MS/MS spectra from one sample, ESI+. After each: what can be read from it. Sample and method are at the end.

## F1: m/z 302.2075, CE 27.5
86.0971 <100> "C5H12N+"
132.1021 <11> "C6H14NO2+"
143.1180 <70> "C7H15N2O+"
171.1130 <18> "C8H15N2O2+"
Likely formula C14H27N3O4 ([M+H]+, ion C14H28N3O4+).
Possible structures for C14H27N3O4 [M+H]+ (probability): Gly-Ile-Ile, CCC(C)C(NC(=O)C(NC(=O)CN)C(C)CC)C(=O)O 17%; Gly-Leu-Ile, CCC(C)C(NC(=O)C(CC(C)C)NC(=O)CN)C(=O)O 5%; Gly-Ile-Leu, CCC(C)C(NC(=O)CN)C(=O)NC(CC(C)C)C(=O)O 4%; none of these 74%

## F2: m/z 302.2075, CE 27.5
69.0707 <11> "C5H9+"
70.0660 <3>
86.0971 <100> "C5H12N+"
132.1020 <9> "C6H14NO2+"
143.1179 <15> "C7H15N2O+"
171.1129 <10> "C8H15N2O2+"
189.1235 <8> "C8H17N2O3+"
Likely formula C14H27N3O4 ([M+H]+, ion C14H28N3O4+).

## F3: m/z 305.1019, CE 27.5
78.0471 <10> "C6H6+•"
95.0495 <7> "C6H7O+"
106.0417 <8>
108.0210 <6>
123.0441 <4>
133.0287 <4>
134.0363 <9>
151.0390 <16> "C8H7O3+"
162.0312 <54> "C9H6O3+•"
179.0339 <52> "C9H7O4+"
190.0261 <51> "C10H6O4+•"
207.0288 <100> "C10H7O5+ (C6H10O lost)"
208.0365 <30> "C10H8O5+•"
209.0441 <8> "C10H9O5+ (C6H8O lost)"
305.1019 <60> "C16H17O6+ precursor"
Likely formula C16H16O6 ([M+H]+, ion C16H17O6+).

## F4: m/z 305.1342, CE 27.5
56.0503 <7>
58.0659 <4>
68.0502 <3>
70.0659 <22> "C4H8N+"
85.0290 <4>
86.0606 <29> "C4H8NO+"
88.0399 <6> "C3H6NO2+"
103.0397 <7> "C4H7O3+ from *CCC(O)C(=O)O"
112.0759 <4> "C6H10NO+"
114.0553 <83> "C5H8NO2+ from *CN1CCC1C(=O)O"
114.0917 <3>
115.0590 <4>
130.0503 <6> "C5H8NO3+"
140.0706 <5> "C7H10NO2+"
142.0863 <26> "C7H12NO2+"
146.0812 <8> "C6H12NO3+"
158.0816 <11> "C7H12NO3+"
160.0968 <4> "C7H14NO3+"
169.0968 <4> "C8H13N2O2+"
185.0924 <6> "C8H13N2O3+"
186.0763 <100> "C8H12NO4+ from *C(CCN1CCC1C(=O)O)C(=O)O"
197.0920 <5> "C9H13N2O3+"
204.0870 <9> "C8H14NO5+ from *CCC(NCCC(O)C(=O)O)C(=O)O"
241.1176 <6>
287.1222 <51>
305.1332 <22> "C12H21N2O7+ precursor"
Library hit: Deoxymugineic acid (DMA); C12H20N2O7; [M+H]+; O=C(O)C(O)CCNC(CCN1CCC1C(=O)O)C(=O)O.

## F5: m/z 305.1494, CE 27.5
91.0548 <4>
93.0703 <3>
98.9757 <5>
116.9862 <4>
122.0603 <4>
124.0758 <9> "C7H10NO+"
136.0757 <100> "C8H10NO+"
152.0706 <19> "C8H10NO2+"
164.0706 <76> "C9H10NO2+"
170.0813 <4> "C8H12NO3+"
182.0812 <15> "C9H12NO3+"
287.1386 <5>
Ion formula C16H21N2O4+; adduct and structure open.

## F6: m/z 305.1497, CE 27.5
91.0549 <4> "C7H7+"
122.0605 <3>
124.0760 <10> "C7H10NO+"
136.0758 <100> "C8H10NO+"
152.0706 <18> "C8H10NO2+"
164.0707 <74> "C9H10NO2+"
170.0813 <4>
182.0813 <16> "C9H12NO3+"
287.1394 <4>
Ion formula C16H21N2O4+; adduct and structure open. Likely class: Pyridines and derivatives.

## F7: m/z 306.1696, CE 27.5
55.0550 <4> "C4H7+"
69.0706 <6> "C5H9+"
79.0549 <8> "C6H7+"
81.0706 <10> "C6H9+"
91.0548 <10> "C7H7+"
93.0705 <11> "C7H9+"
95.0861 <5> "C7H11+"
96.0448 <7> "C5H6NO+"
105.0703 <14> "C8H9+"
107.0859 <5> "C8H11+"
114.0553 <16> "C5H8NO2+"
117.0703 <7> "C9H9+"
119.0857 <6> "C9H11+"
129.0700 <6> "C10H9+"
131.0856 <8> "C10H11+"
143.0857 <9> "C11H11+"
145.1012 <13> "C11H13+"
157.1010 <7> "C12H13+"
169.1013 <8> "C13H13+"
171.1169 <8> "C13H15+"
173.1324 <4> "C13H17+"
179.0338 <12> "C9H7O4+"
207.0293 <8>
209.0439 <8>
215.1066 <7> "C14H15O2+ (C3H9NO2 lost)"
243.1029 <7> "C15H15O3+ (C2H9NO lost)"
260.1645 <14> "C16H22NO2+ (CH2O2 lost)"
306.1698 <100> "C17H24NO4+ precursor"
Ion formula C17H24NO4+; adduct and structure open.
Possible structures for C17H23NO4 [M+H]+ (probability): C=C1C(=O)OC2C1CCC(C(=O)NCC)=CCCC1(C)OC21 6%; C=C1C(=O)OC2C=C(C)CCC=C(C(=O)NCCO)CCC12 4%; none of these 90%

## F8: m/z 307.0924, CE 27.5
67.0550 <4>
81.0704 <5> "C6H9+"
91.0549 <3>
95.0859 <3>
105.0701 <4>
130.0652 <99> "C9H8N+"
132.0444 <24> "C8H6NO+"
146.0600 <8> "C9H8NO+"
157.0760 <80> "C10H9N2+"
158.0600 <100> "C10H8NO+"
173.0710 <4> "C10H9N2O+"
175.0866 <49> "C10H11N2O+"
199.0871 <3>
201.0655 <5> "C11H9N2O2+"
203.0812 <6> "C11H11N2O2+"
221.0922 <4> "C11H13N2O3+ (C3H2O3 lost)"
243.0766 <13> "C13H11N2O3+ (CH2O2 + H2O lost)"
245.0918 <4> "C13H13N2O3+ (CH2O3 lost)"
247.0713 <3>
261.0870 <41> "C13H13N2O4+ (CH2O2 lost)"
271.0712 <4>
289.0820 <11> "C14H13N2O5+ (H2O lost)"
307.0924 <5> "C14H15N2O6+ precursor"
Likely formula C14H14N2O6 ([M+H]+, ion C14H15N2O6+).

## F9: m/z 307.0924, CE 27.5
67.0550 <4>
81.0704 <5> "C6H9+"
91.0549 <3>
95.0859 <3>
105.0701 <4>
130.0652 <99> "C9H8N+"
132.0444 <24> "C8H6NO+"
146.0600 <8> "C9H8NO+"
157.0760 <80> "C10H9N2+"
158.0600 <100> "C10H8NO+"
173.0710 <4> "C10H9N2O+"
175.0866 <49> "C10H11N2O+"
199.0871 <3>
201.0655 <5> "C11H9N2O2+"
203.0812 <6> "C11H11N2O2+"
221.0922 <4> "C11H13N2O3+ (C3H2O3 lost)"
243.0766 <13> "C13H11N2O3+ (CH2O2 + H2O lost)"
245.0918 <4> "C13H13N2O3+ (CH2O3 lost)"
247.0713 <3>
261.0870 <41> "C13H13N2O4+ (CH2O2 lost)"
271.0712 <4>
289.0820 <11> "C14H13N2O5+ (H2O lost)"
307.0924 <5> "C14H15N2O6+ precursor"
Likely formula C14H14N2O6 ([M+H]+, ion C14H15N2O6+).

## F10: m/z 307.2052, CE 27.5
79.0548 <18> "C6H7+"
81.0706 <22> "C6H9+"
91.0548 <19> "C7H7+"
93.0705 <18> "C7H9+"
95.0497 <25> "C6H7O+"
97.0653 <15> "C6H9O+"
105.0702 <43> "C8H9+"
119.0857 <35> "C9H11+"
128.0623 <17> "C10H8+•"
131.0858 <16> "C10H11+"
133.1012 <53> "C10H13+"
143.0856 <33> "C11H11+"
145.1012 <25> "C11H13+"
157.1014 <26> "C12H13+"
159.1169 <18> "C12H15+"
167.0861 <15> "C13H11+"
169.1012 <20> "C13H13+"
171.1167 <15> "C13H15+"
193.1012 <15> "C15H13+"
195.1168 <17> "C15H15+"
197.1324 <17> "C15H17+"
207.1165 <18> "C16H15+"
209.1327 <17> "C16H17+ (C6H10O lost)"
221.1322 <20> "C17H17+ (C5H10O lost)"
223.1478 <16> "C17H19+ (C5H8O lost)"
263.1796 <23> "C20H23+ (C2H4O lost)"
289.1966 <23> "C22H25+ (H2O lost)"
307.2059 <100> "C22H27O+ precursor"
Ion formula probably C22H27O+.

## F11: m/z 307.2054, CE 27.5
81.0707 <21> "C6H9+"
91.0548 <21> "C7H7+"
93.0702 <19> "C7H9+"
95.0497 <26> "C6H7O+"
105.0704 <39> "C8H9+"
107.0860 <16> "C8H11+"
119.0860 <42> "C9H11+"
128.0619 <16> "C10H8+•"
131.0858 <17> "C10H11+"
133.1012 <51> "C10H13+"
143.0855 <41> "C11H11+"
145.1013 <32> "C11H13+"
157.1011 <29> "C12H13+"
159.1167 <23> "C12H15+"
167.0860 <21> "C13H11+"
169.1014 <22> "C13H13+"
171.1168 <17> "C13H15+"
193.1009 <17> "C15H13+"
195.1170 <17> "C15H15+"
197.1334 <23> "C15H17+"
207.1166 <19> "C16H15+"
209.1324 <17> "C16H17+ (C6H10O lost)"
211.1485 <19> "C16H19+ (C6H8O lost)"
221.1327 <28> "C17H17+ (C5H10O lost)"
249.1645 <16> "C19H21+ (C3H6O lost)"
263.1793 <28> "C20H23+ (C2H4O lost)"
289.1947 <26>
307.2058 <100> "C22H27O+ precursor"
Ion formula probably C22H27O+.

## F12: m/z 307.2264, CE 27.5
55.0551 <36> "C4H7+"
67.0550 <53> "C5H7+"
69.0706 <21> "C5H9+"
79.0549 <63> "C6H7+"
81.0705 <92> "C6H9+"
83.0860 <23> "C6H11+"
91.0546 <53> "C7H7+"
93.0705 <52> "C7H9+"
95.0497 <31> "C6H7O+"
95.0860 <44> "C7H11+"
97.0652 <25> "C6H9O+"
105.0703 <58> "C8H9+"
107.0497 <22> "C7H7O+"
107.0860 <60> "C8H11+"
109.0650 <33> "C7H9O+"
109.1017 <20> "C8H13+"
119.0859 <36> "C9H11+"
121.0651 <23> "C8H9O+"
121.1013 <21> "C9H13+"
125.0961 <19> "C8H13O+"
131.0859 <24> "C10H11+"
133.1015 <25> "C10H13+"
135.1173 <20> "C10H15+"
145.1010 <26> "C11H13+"
147.1169 <22> "C11H15+"
149.0961 <20> "C10H13O+"
275.2006 <100> "C18H27O2+ (CH4O lost)"
289.1797 <24>
Ion formula C19H31O3+; adduct and structure open.

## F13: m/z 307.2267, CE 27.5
55.0551 <20> "C4H7+"
67.0551 <29> "C5H7+"
69.0706 <18> "C5H9+"
71.0498 <11> "C4H7O+"
79.0549 <25> "C6H7+"
81.0706 <31> "C6H9+"
91.0548 <39> "C7H7+"
93.0704 <31> "C7H9+"
95.0861 <21> "C7H11+"
105.0703 <44> "C8H9+"
107.0858 <22> "C8H11+"
109.0652 <18> "C7H9O+"
109.1014 <12> "C8H13+"
117.0700 <12> "C9H9+"
119.0857 <35> "C9H11+"
121.0286 <10> "C7H5O2+"
121.1015 <14> "C9H13+"
123.0804 <16> "C8H11O+"
131.0855 <17> "C10H11+"
133.1013 <21> "C10H13+"
137.0965 <10> "C9H13O+"
145.1008 <15> "C11H13+"
147.1167 <17> "C11H15+"
151.1119 <12> "C10H15O+"
163.1118 <13> "C11H15O+"
257.1897 <10> "C18H25O+ (CH6O2 lost)"
275.2006 <53> "C18H27O2+ (CH4O lost)"
307.2273 <100> "C19H31O3+ precursor"
Ion formula C19H31O3+; adduct and structure open.
Possible structures for C19H30O3 [M+H]+ (probability): CCC=CCC1C(=O)C=CC1CCCCCCCC(=O)OC 10%; none of these 90%

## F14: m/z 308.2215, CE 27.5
122.0365 <7>
137.0598 <100> "C8H9O2+"
184.1698 <3> "C11H22NO+"
Putatively Dihydrocapsaicin (C18H29NO3, [M+H]+): COc1cc(CNC(=O)CCCCCCC(C)C)ccc1O Alternative with the same formula: n-vanillyldecanamide (CCCCCCCCCC(=O)NCc1ccc(O)c(OC)c1).

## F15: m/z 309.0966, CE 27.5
69.0343 <4>
79.0548 <4> "C6H7+"
81.0705 <4>
83.0497 <5> "C5H7O+"
89.0390 <8> "C7H5+"
91.0547 <3>
107.0494 <3>
117.0337 <8> "C8H5O+"
135.0440 <20> "C8H7O2+"
145.0284 <12> "C9H5O2+"
163.0389 <100> "C9H7O3+"
277.0861 <5>
Ion formula C15H17O7+; adduct and structure open.

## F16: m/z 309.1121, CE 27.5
86.0971 <4>
119.0495 <6> "C8H7O+"
147.0441 <27> "C9H7O2+"
189.0698 <14> "C15H9+"
206.0728 <10> "C15H10O+•"
217.0649 <17> "C16H9O+ (C3H8O3 lost)"
218.0725 <4>
234.0676 <43> "C16H10O2+•"
245.0606 <3>
248.0836 <5>
249.0912 <34> "C17H13O2+ (C2H4O2 lost)"
262.0625 <24> "C17H10O3+•"
276.0782 <4>
277.0860 <100> "C18H13O3+ (CH4O lost)"
278.0915 <4>
291.1022 <13> "C19H15O3+ (H2O lost)"
309.1118 <38> "C19H17O4+ precursor"
Ion formula C19H17O4+; adduct and structure open.

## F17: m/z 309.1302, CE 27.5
70.0733 <4>
109.0510 <5>
121.0512 <4>
133.0507 <3>
135.0667 <7> "C6H7N4+"
136.0618 <37>
137.0704 <7>
138.0776 <7>
150.0549 <3>
150.0771 <8>
160.0618 <50> "C7H6N5+"
162.0774 <5>
177.0884 <100> "C7H9N6+"
309.1301 <22> "C12H17N6O4+ precursor"
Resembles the [M+H]+ spectrum of Toyocamycin (N#Cc1cn(C2OC(CO)C(O)C2O)c2ncnc(N)c12, m/z 292.1040); the precursor differs by +H3N. Ion formula C12H17N6O4+. The formula is firmer than the structure.

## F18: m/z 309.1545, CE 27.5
55.0552 <9> "C4H7+"
57.0344 <6> "C3H5O+"
61.0293 <10> "C2H5O2+"
67.0551 <5> "C5H7+"
69.0343 <19> "C4H5O+"
73.0292 <5> "C3H5O2+"
79.0549 <6> "C6H7+"
81.0343 <9> "C5H5O+"
81.0707 <5> "C6H9+"
83.0862 <22> "C6H11+"
85.0291 <100> "C4H5O2+"
91.0396 <6> "C3H7O3+"
91.0549 <6> "C7H7+"
93.0704 <5> "C7H9+"
95.0498 <4>
97.0290 <21> "C5H5O2+"
99.0447 <5> "C5H7O2+"
101.0966 <7> "C6H13O+"
105.0705 <4> "C8H9+"
109.0288 <8> "C6H5O2+"
119.0491 <4> "C8H7O+"
127.0391 <21> "C6H7O3+"
145.0497 <22> "C6H9O4+"
147.0440 <13> "C9H7O2+"
163.0608 <4>
234.0674 <6>
249.0920 <4>
277.0854 <13>
Likely formula C13H24O8 ([M+H]+, ion C13H25O8+).

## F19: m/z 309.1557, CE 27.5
55.0551 <10> "C4H7+"
60.0565 <13>
72.0815 <65> "C4H10N+"
79.0548 <9> "C6H7+"
97.0766 <13> "C5H9N2+"
98.0605 <17> "C5H8NO+"
105.0339 <10> "C7H5O+"
107.0496 <36> "C7H7O+"
114.1029 <51> "C5H12N3+"
115.0869 <17> "C5H11N2O+"
131.1293 <20> "C5H15N4+"
133.0285 <42> "C8H5O2+"
135.0442 <31> "C8H7O2+"
140.0820 <9> "C6H10N3O+"
151.0390 <29> "C8H7O3+"
157.1086 <14> "C6H13N4O+"
161.0233 <43> "C9H5O3+"
164.0932 <22>
179.0339 <78> "C9H7O4+"
206.1174 <12> "C12H16NO2+"
232.0968 <34> "C13H14NO3+ (CH7N3O lost)"
246.1236 <10> "C13H16N3O2+ (CH5NO2 lost)"
250.1077 <8> "C13H16NO4+ (CH5N3 lost)"
265.1662 <12> "C13H21N4O2+ (CO2 lost)"
274.1188 <11> "C14H16N3O3+ (H2O + NH3 lost)"
277.0859 <11>
291.1451 <65> "C14H19N4O3+ (H2O lost)"
309.1555 <100> "C14H21N4O4+ precursor"
Likely formula C14H20N4O4 ([M+H]+, ion C14H21N4O4+).

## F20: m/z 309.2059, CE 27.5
55.0187 <4> "C3H3O+"
55.0551 <5> "C4H7+"
57.0344 <35> "C3H5O+"
67.0550 <38> "C5H7+"
71.0498 <4> "C4H7O+"
79.0549 <21> "C6H7+"
81.0705 <19> "C6H9+"
85.0655 <35> "C5H9O+"
91.0550 <13> "C7H7+"
93.0705 <17> "C7H9+"
95.0497 <43> "C6H7O+"
95.0859 <11> "C7H11+"
105.0703 <9> "C8H9+"
107.0859 <9> "C8H11+"
109.0652 <47> "C7H9O+"
113.0601 <100> "C6H9O2+"
117.0700 <6> "C9H9+"
119.0863 <7> "C9H11+"
121.1015 <6> "C9H13+"
129.0695 <5> "C10H9+"
131.0857 <13> "C10H11+"
133.1014 <6> "C10H13+"
135.0806 <36> "C9H11O+"
145.1010 <7> "C11H13+"
217.1590 <15> "C15H21O+ (C3H8O3 lost)"
273.1848 <17> "C18H25O2+ (2 H2O lost)"
291.1958 <43> "C18H27O3+ (H2O lost)"
309.2067 <5> "C18H29O4+ precursor"
Ion formula C18H29O4+; adduct and structure open.
Possible structures for C18H28O4 [M+H]+ (probability): 9-L1-PhytoP (LMFA02030005), CCC1=C(C=CC(O)CCCCCCCC(=O)O)CCC1=O 11%; none of these 89%

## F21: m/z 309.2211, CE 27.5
55.0551 <17> "C4H7+"
67.0551 <27> "C5H7+"
79.0549 <31> "C6H7+"
81.0706 <34> "C6H9+"
91.0548 <32> "C7H7+"
93.0704 <58> "C7H9+"
95.0496 <43> "C6H7O+"
95.0861 <38> "C7H11+"
105.0702 <71> "C8H9+"
107.0861 <29> "C8H11+"
109.1016 <20> "C8H13+"
117.0702 <17> "C9H9+"
119.0858 <58> "C9H11+"
121.1015 <85> "C9H13+"
131.0854 <32> "C10H11+"
133.1013 <38> "C10H13+"
143.0856 <27> "C11H11+"
145.1012 <50> "C11H13+"
155.0857 <16> "C12H11+"
157.1013 <41> "C12H13+"
159.1167 <31> "C12H15+"
169.1012 <26> "C13H13+"
171.1164 <20> "C13H15+"
173.1321 <21> "C13H17+"
183.1173 <21> "C14H15+"
197.1332 <17> "C15H17+"
291.2106 <17> "C22H27+ (H2O lost)"
309.2210 <100> "C22H29O+ precursor"
Ion formula C22H29O+; adduct and structure open.

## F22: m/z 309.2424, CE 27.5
55.0187 <36> "C3H3O+"
55.0552 <31> "C4H7+"
67.0551 <83> "C5H7+"
69.0706 <32> "C5H9+"
71.0499 <42> "C4H7O+"
79.0549 <69> "C6H7+"
81.0706 <100> "C6H9+"
83.0862 <22> "C6H11+"
91.0547 <34> "C7H7+"
93.0705 <76> "C7H9+"
95.0499 <16> "C6H7O+"
95.0861 <85> "C7H11+"
97.0652 <37> "C6H9O+"
105.0703 <22> "C8H9+"
107.0859 <48> "C8H11+"
109.1017 <33> "C8H13+"
111.0807 <42> "C7H11O+"
119.0859 <27> "C9H11+"
121.1014 <73> "C9H13+"
133.1013 <22> "C10H13+"
135.1169 <46> "C10H15+"
145.1013 <14> "C11H13+"
147.1163 <18> "C11H15+"
149.1324 <21> "C11H17+"
165.1273 <14> "C11H17O+"
277.2162 <75> "C18H29O2+ (CH4O lost)"
291.2315 <31>
309.2420 <35> "C19H33O3+ precursor"
Ion formula C19H33O3+; adduct and structure open.

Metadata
Organism listed for the study: Taraxacum mongolicum
Mass spectrometer: Q Exactive
Project: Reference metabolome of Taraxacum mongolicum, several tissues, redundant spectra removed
